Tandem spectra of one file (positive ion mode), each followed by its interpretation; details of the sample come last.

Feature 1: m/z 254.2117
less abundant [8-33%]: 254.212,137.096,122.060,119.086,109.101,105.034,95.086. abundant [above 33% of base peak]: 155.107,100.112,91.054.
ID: Ion formula C15H28NO2+; adduct and structure open. Estimated probability 0.99. Retention 277 s.
Fragment ions: 254.212: precursor | 155.107: C9H15O2+ loss of C6H13N | 137.096: C9H13O+ | 122.060: C7H8NO+ | 119.086: C9H11+ | 109.101: C8H13+ | 105.034: C7H5O+ | 100.112: C6H14N+ | 95.086: C7H11+ | 91.054: C7H7+

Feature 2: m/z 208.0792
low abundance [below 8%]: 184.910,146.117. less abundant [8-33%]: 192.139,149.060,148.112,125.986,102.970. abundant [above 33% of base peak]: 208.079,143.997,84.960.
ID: No annotation. Retention 276 s.

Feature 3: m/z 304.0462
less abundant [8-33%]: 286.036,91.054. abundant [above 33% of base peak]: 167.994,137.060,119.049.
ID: C15H14NO2S2+; most likely C15H13NO2S2 as [M+H]+. No structure assigned. Likely class: Benzothiazoles. Estimated probability 0.97. Retention 289 s.
Fragment ions: 286.036: C15H12NOS2+ loss of H2O | 167.994: C7H6NS2+ | 137.060: C8H9O2+ | 119.049: C8H7O+ | 91.054: C7H7+

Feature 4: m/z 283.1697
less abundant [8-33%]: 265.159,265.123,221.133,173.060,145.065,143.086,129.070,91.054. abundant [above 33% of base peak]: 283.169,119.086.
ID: Ion formula C19H23O2+; adduct and structure open. Estimated probability 0.95. Retention 287 s.
Fragment ions: 283.169: precursor | 265.159: C19H21O+ loss of H2O | 221.133: C17H17+ loss of C2H6O2 | 173.060: C11H9O2+ | 145.065: C10H9O+ | 143.086: C11H11+ | 129.070: C10H9+ | 119.086: C9H11+ | 91.054: C7H7+

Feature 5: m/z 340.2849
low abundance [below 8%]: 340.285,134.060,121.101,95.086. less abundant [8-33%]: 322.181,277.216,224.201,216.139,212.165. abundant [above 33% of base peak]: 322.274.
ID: Ion formula C20H38NO3+; adduct and structure open. Estimated probability 1.00. Retention 290 s.
Fragment ions: 340.285: precursor | 322.274: C20H36NO2+ loss of H2O | 277.216: C18H29O2+ loss of C2H9NO | 224.201: C14H26NO+ | 212.165: C12H22NO2+ | 134.060: C8H8NO+ | 121.101: C9H13+ | 95.086: C7H11+

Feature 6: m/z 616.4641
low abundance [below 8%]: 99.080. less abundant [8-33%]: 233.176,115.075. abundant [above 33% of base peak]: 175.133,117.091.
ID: [M+NH4]+ of C30H62O11: PPG (10), CC(O)COC(C)COC(C)COC(C)COC(C)COC(C)COC(C)COC(C)COC(C)COC(C)CO, or an isomer much like it. Likely class: Organooxygen compounds. Estimated probability 0.95. Retention 266 s.
Fragment ions: 233.176: C12H25O4+ | 175.133: C9H19O3+ | 117.091: C6H13O2+ | 115.075: C6H11O2+ | 99.080: C6H11O+
Candidates for C30H62O11 [M+NH4]+, with the chance of each: PPG (10), CC(O)COC(C)COC(C)COC(C)COC(C)COC(C)COC(C)COC(C)COC(C)COC(C)CO: 48% | CC(O)COC(C)COC(C)COC(C)COC(C)COCC(C)OCC(C)OCC(C)OCC(C)OCC(C)O: 10% | something else: 42%

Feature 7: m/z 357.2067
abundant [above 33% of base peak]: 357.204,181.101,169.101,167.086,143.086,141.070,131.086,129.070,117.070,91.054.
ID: Ion formula C22H29O4+; adduct and structure open. Estimated probability 1.00. Retention 285 s.
Fragment ions: 357.204: precursor | 181.101: C14H13+ | 169.101: C13H13+ | 167.086: C13H11+ | 143.086: C11H11+ | 141.070: C11H9+ | 131.086: C10H11+ | 129.070: C10H9+ | 117.070: C9H9+ | 91.054: C7H7+

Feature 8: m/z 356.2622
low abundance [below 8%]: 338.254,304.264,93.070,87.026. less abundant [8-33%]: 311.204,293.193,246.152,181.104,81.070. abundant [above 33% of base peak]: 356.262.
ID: Formula C20H37NO2S ([M+H]+), rings plus double bonds: 3. No structure assigned. Retention 293 s.
Fragment ions: 356.262: precursor | 338.254: C20H36NOS+ loss of H2O | 311.204: C18H31O2S+ loss of C2H7N | 304.264: C20H34NO+ loss of H4OS | 293.193: C18H29OS+ loss of C2H9NO | 246.152: C12H24NO2S+ | 181.104: C11H17S+ | 93.070: C7H9+ | 87.026: C4H7S+ | 81.070: C6H9+

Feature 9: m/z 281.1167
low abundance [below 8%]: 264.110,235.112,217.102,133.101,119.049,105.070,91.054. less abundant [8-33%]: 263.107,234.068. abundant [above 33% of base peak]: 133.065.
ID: Ion formula C18H17O3+; adduct and structure open. Estimated probability 0.95. Retention 292 s.
Fragment ions: 263.107: C18H15O2+ loss of H2O | 235.112: C17H15O+ loss of CH2O2 | 217.102: C17H13+ loss of CH2O2 + H2O | 133.101: C10H13+ | 133.065: C9H9O+ | 119.049: C8H7O+ | 105.070: C8H9+ | 91.054: C7H7+

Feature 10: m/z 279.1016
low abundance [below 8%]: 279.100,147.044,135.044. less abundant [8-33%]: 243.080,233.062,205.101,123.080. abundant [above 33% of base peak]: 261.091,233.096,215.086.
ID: Ion formula C18H15O3+; adduct and structure open. Estimated probability 1.00. Retention 261 s.
Fragment ions: 279.100: precursor | 261.091: C18H13O2+ loss of H2O | 243.080: C18H11O+ loss of 2 H2O | 233.096: C17H13O+ loss of CH2O2 | 233.062: C16H9O2+ loss of C2H6O | 215.086: C17H11+ loss of CH2O2 + H2O | 205.101: C16H13+ loss of C2H2O3 | 147.044: C9H7O2+ | 135.044: C8H7O2+

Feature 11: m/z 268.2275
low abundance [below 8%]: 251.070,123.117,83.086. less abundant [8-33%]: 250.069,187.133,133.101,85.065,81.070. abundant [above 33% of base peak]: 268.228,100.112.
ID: Ion formula C16H30NO2+; adduct and structure open. Estimated probability 1.00. Retention 275 s.
Fragment ions: 268.228: precursor | 133.101: C10H13+ | 123.117: C9H15+ | 100.112: C6H14N+ | 85.065: C5H9O+ | 83.086: C6H11+ | 81.070: C6H9+

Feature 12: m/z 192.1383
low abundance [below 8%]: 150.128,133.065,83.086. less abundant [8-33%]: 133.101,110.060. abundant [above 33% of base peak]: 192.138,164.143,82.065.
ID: C12H18NO+; most likely C12H17NO as [M+H]+. No structure assigned. Estimated probability 0.96. Retention 257 s.
Fragment ions: 192.138: precursor | 164.143: C11H18N+ loss of CO | 150.128: C10H16N+ loss of C2H2O | 133.101: C10H13+ loss of C2H5NO | 133.065: C9H9O+ loss of C3H9N | 110.060: C6H8NO+ loss of C6H10 | 83.086: C6H11+ | 82.065: C5H8N+
Candidates for C12H17NO [M+H]+, with the chance of each: 5-cyclohexyl-1-methylpyrrole-2-carbaldehyde, Cn1c(C=O)ccc1C1CCCCC1: 45% | 5-cyclohexyl-1-methylpyrrole-3-carbaldehyde, Cn1cc(C=O)cc1C1CCCCC1: 11% | something else: 44%

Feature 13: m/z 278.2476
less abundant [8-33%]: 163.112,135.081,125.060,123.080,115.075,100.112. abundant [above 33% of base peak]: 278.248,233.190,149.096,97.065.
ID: Ion formula C18H32NO+; adduct and structure open. Estimated probability 0.99. Retention 263 s.
Fragment ions: 278.248: precursor | 233.190: C16H25O+ loss of C2H7N | 163.112: C11H15O+ | 149.096: C10H13O+ | 135.081: C9H11O+ | 100.112: C6H14N+ | 97.065: C6H9O+

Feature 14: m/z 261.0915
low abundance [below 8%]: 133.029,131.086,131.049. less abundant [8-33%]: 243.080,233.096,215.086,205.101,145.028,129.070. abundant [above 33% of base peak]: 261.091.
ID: Ion formula probably C18H13O2+. Estimated probability 0.63. Co-elutes with scan 10, which gives this ion as a fragment: possibly formed in the source. Retention 259 s.
Fragment ions: 261.091: precursor | 243.080: C18H11O+ loss of H2O | 233.096: C17H13O+ loss of CO | 215.086: C17H11+ loss of CH2O2 | 205.101: C16H13+ loss of C2O2 | 145.028: C9H5O2+ | 133.029: C8H5O2+ | 131.049: C9H7O+ | 129.070: C10H9+

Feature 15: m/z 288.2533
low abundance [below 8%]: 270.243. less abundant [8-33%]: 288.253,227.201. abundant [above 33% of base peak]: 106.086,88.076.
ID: [M+H]+ of C16H33NO3: Lauryl diethanolamide, CCCCCCCCCCCC(=O)N(CCO)CCO, or an isomer much like it. Likely class: Fatty Acyls. Estimated probability 0.99. Retention 291 s.
Fragment ions: 288.253: precursor | 270.243: C16H32NO2+ loss of H2O | 227.201: C14H27O2+ loss of C2H7NO | 106.086: C4H12NO2+ | 88.076: C4H10NO+
Candidates for C16H33NO3 [M+H]+, with the chance of each: Lauryl diethanolamide, CCCCCCCCCCCC(=O)N(CCO)CCO: 16% | something else: 84%

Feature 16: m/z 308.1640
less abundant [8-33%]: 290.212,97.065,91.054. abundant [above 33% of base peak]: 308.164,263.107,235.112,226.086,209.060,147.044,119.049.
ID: Ion formula C20H22NO2+; adduct and structure open. Estimated probability 0.94. Retention 278 s.
Fragment ions: 308.164: precursor | 263.107: C18H15O2+ loss of C2H7N | 235.112: C17H15O+ loss of C3H7NO | 226.086: C14H12NO2+ loss of C6H10 | 209.060: C14H9O2+ loss of C6H13N | 147.044: C9H7O2+ | 119.049: C8H7O+ | 97.065: C6H9O+ | 91.054: C7H7+

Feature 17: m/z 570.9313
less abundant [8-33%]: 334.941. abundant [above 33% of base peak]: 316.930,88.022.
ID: No annotation. Retention 270 s.

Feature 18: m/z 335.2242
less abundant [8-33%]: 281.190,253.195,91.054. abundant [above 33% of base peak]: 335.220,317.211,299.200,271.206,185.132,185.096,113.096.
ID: Ion formula C20H31O4+; adduct and structure open. Estimated probability 1.00. Retention 270 s.
Fragment ions: 335.220: precursor | 317.211: C20H29O3+ loss of H2O | 299.200: C20H27O2+ loss of 2 H2O | 281.190: C20H25O+ loss of 3 H2O | 271.206: C19H27O+ loss of CH2O2 + H2O | 253.195: C19H25+ loss of CH6O4 | 185.132: C14H17+ | 113.096: C7H13O+ | 91.054: C7H7+

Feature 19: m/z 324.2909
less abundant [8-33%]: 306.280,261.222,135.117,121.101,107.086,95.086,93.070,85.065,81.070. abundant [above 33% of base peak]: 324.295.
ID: No confident match or formula. Retention 290 s.

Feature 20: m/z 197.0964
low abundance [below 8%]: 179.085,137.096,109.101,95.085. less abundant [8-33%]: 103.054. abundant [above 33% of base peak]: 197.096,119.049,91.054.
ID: Ion formula C14H13O+; adduct and structure open. Estimated probability 1.00. Retention 259 s.
Fragment ions: 197.096: precursor | 179.085: C14H11+ loss of H2O | 119.049: C8H7O+ loss of C6H6 | 103.054: C8H7+ loss of C6H6O | 91.054: C7H7+

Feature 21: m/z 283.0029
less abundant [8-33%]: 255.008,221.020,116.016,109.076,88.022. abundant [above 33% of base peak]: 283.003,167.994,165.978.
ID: C11H11N2OS3+; most likely C11H10N2OS3 as [M+H]+. No structure assigned. Estimated probability 0.99. Retention 271 s.
Fragment ions: 283.003: precursor | 255.008: C10H11N2S3+ loss of CO | 221.020: C10H9N2S2+ loss of CH2OS | 167.994: C7H6NS2+ | 165.978: C7H4NS2+ | 116.016: C4H6NOS+ | 88.022: C3H6NS+
Candidates for C11H10N2OS3 [M+H]+, with the chance of each: O=C1SCCC1NSc1nc2ccccc2s1 (in silico): 10% | something else: 90%

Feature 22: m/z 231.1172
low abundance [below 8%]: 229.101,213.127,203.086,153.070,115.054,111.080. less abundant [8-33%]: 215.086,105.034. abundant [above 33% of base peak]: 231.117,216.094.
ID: Ion formula C18H15+; adduct and structure open. Estimated probability 0.91. Retention 273 s.
Fragment ions: 231.117: precursor | 216.094: C17H12+• | 215.086: C17H11+ loss of CH4 | 203.086: C16H11+ loss of C2H4 | 153.070: C12H9+ loss of C6H6 | 115.054: C9H7+

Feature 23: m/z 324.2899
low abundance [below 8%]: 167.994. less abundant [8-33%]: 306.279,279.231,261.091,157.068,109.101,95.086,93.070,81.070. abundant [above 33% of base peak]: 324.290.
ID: Ion formula C20H38NO2+; adduct and structure open. Estimated probability 0.98. Retention 272 s.
Fragment ions: 324.290: precursor | 306.279: C20H36NO+ loss of H2O | 279.231: C18H31O2+ loss of C2H7N | 109.101: C8H13+ | 95.086: C7H11+ | 93.070: C7H9+ | 81.070: C6H9+

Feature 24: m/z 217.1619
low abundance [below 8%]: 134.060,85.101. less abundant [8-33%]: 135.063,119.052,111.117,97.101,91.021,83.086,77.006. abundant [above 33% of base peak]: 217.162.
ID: C12H25OS+; most likely C12H24OS as [M+H]+. No structure assigned. Estimated probability 0.94. Retention 261 s.
Fragment ions: 217.162: precursor | 119.052: C5H11OS+ loss of C7H14 | 111.117: C8H15+ | 97.101: C7H13+ | 91.021: C3H7OS+ | 85.101: C6H13+ | 83.086: C6H11+ | 77.006: C2H5OS+

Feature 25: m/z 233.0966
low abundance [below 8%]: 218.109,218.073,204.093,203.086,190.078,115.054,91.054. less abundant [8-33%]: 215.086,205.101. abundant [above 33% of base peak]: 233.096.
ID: Ion formula C17H13O+; adduct and structure open. Estimated probability 1.00. Retention 292 s.
Fragment ions: 233.096: precursor | 218.073: C16H10O+• | 215.086: C17H11+ loss of H2O | 205.101: C16H13+ loss of CO | 203.086: C16H11+ loss of CH2O | 190.078: C15H10+• | 115.054: C9H7+ | 91.054: C7H7+

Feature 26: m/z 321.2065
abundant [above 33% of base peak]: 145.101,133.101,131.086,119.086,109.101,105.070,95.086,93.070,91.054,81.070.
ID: C19H29O4+; most likely C19H28O4 as [M+H]+. No structure assigned. Estimated probability 0.95. Retention 268 s.
Fragment ions: 145.101: C11H13+ | 133.101: C10H13+ | 131.086: C10H11+ | 119.086: C9H11+ | 109.101: C8H13+ | 105.070: C8H9+ | 95.086: C7H11+ | 93.070: C7H9+ | 91.054: C7H7+ | 81.070: C6H9+

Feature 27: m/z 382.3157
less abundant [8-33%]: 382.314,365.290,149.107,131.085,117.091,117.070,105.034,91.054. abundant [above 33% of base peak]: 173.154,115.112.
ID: C19H44NO6+; most likely C19H40O6 as [M+NH4]+. No structure assigned. Estimated probability 0.92. Retention 289 s.
Fragment ions: 382.314: precursor | 365.290: C19H41O6+ loss of NH3 | 173.154: C10H21O2+ | 131.085: C10H11+ | 117.091: C6H13O2+ | 117.070: C9H9+ | 115.112: C7H15O+ | 105.034: C7H5O+ | 91.054: C7H7+
Candidates for C19H40O6 [M+NH4]+, with the chance of each: 5,8,11,14-tetramethyl-4,7,10,13,16-pentaoxaicosan-2-ol, CCCCOCC(C)OCC(C)OCC(C)OCC(C)OCC(C)O: 7% | CCCCOC(C)COC(C)COC(C)COC(C)COC(C)CO: 4% | something else: 89%

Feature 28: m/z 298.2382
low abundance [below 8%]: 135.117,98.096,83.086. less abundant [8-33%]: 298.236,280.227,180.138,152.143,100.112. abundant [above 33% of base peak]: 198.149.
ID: C17H32NO3+; most likely C17H31NO3 as [M+H]+. No structure assigned. Likely class: Fatty Acyls. Estimated probability 0.97. Retention 265 s.
Fragment ions: 298.236: precursor | 280.227: C17H30NO2+ loss of H2O | 198.149: C11H20NO2+ | 180.138: C11H18NO+ | 152.143: C10H18N+ | 135.117: C10H15+ | 100.112: C6H14N+ | 98.096: C6H12N+ | 83.086: C6H11+
Candidates for C17H31NO3 [M+H]+, with the chance of each: O=C(O)CCCCCCCCCC(=O)NC1CCCCC1 (in silico): 16% | CC(C)CCC(C(=O)O)C(C)CC(=O)NC1CCCCC1: 7% | 2-[4-(cyclohexylamino)-4-oxobutan-2-yl]heptanoic acid, CCCCCC(C(=O)O)C(C)CC(=O)NC1CCCCC1: 5% | something else: 72%

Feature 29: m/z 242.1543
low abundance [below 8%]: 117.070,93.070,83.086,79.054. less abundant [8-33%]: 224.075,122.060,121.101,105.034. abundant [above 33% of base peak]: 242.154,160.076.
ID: Ion formula C16H20NO+; adduct and structure open. Estimated probability 1.00. Retention 276 s.
Fragment ions: 242.154: precursor | 160.076: C10H10NO+ loss of C6H10 | 122.060: C7H8NO+ | 121.101: C9H13+ | 117.070: C9H9+ | 105.034: C7H5O+ | 93.070: C7H9+ | 83.086: C6H11+ | 79.054: C6H7+

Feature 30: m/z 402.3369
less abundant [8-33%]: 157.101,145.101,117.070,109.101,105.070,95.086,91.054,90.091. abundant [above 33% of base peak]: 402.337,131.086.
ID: C26H44NO2+; most likely C26H43NO2 as [M+H]+. No structure assigned. Estimated probability 0.72. Retention 290 s.
Fragment ions: 402.337: precursor | 157.101: C12H13+ | 145.101: C11H13+ | 131.086: C10H11+ | 117.070: C9H9+ | 109.101: C8H13+ | 105.070: C8H9+ | 95.086: C7H11+ | 91.054: C7H7+ | 90.091: C4H12NO+

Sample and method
Species: Marinobacter
Acquired on: Q Exactive
Study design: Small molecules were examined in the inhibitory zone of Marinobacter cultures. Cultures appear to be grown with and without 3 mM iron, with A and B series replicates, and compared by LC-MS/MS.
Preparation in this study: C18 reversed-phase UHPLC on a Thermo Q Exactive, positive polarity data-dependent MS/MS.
This injection: treatment: iron 3 mM
Project: Bacterial inhibitory zone exp 20190118
Tags: bacteria
